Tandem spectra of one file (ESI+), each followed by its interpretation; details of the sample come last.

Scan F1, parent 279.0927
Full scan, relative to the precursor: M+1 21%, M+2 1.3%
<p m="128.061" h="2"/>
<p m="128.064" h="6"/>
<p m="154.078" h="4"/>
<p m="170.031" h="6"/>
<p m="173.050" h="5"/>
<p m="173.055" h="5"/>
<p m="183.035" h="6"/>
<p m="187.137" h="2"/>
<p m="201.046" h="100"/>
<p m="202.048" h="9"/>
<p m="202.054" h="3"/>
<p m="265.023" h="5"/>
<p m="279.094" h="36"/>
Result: Ion C18H16OP+, likely [M+H]+ of C18H15OP; structure open. Likely class: Benzene and substituted derivatives. (p = 0.95). Eluted at 4.2 min. Energy setting: 15.

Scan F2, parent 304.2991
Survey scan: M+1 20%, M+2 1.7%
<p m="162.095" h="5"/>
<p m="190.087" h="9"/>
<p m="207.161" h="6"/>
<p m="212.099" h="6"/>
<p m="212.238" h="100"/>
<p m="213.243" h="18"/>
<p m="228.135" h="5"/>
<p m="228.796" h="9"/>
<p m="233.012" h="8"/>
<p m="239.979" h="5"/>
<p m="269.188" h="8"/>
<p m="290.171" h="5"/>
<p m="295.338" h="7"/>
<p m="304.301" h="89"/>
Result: Ion formula C21H38N+; adduct and structure open. (p = 0.94). Eluted at 7.7 min. Energy setting: 15.

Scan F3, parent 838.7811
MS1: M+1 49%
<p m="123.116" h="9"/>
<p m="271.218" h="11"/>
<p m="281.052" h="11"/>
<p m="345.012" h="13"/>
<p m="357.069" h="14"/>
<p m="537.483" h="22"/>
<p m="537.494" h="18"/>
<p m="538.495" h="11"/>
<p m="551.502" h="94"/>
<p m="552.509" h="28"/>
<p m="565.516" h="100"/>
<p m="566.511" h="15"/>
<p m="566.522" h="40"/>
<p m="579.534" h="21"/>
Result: Lipid: TG 49:0 (C52H100O6, [M+NH4]+). Eluted at 16.3 min. Energy setting: 15.

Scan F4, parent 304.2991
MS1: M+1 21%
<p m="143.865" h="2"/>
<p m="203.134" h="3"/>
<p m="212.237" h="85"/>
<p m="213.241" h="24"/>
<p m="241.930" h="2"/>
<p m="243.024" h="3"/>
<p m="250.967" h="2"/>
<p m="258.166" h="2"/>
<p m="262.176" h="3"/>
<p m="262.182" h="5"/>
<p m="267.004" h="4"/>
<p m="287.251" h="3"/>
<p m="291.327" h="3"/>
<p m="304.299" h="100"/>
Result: Ion formula C21H38N+; adduct and structure open. Likely class: Benzene and substituted derivatives. (p = 0.96). Eluted at 24.7 min. Energy setting: 15.

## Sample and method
Mass spectrometer: Waters SYNAPT G2-S
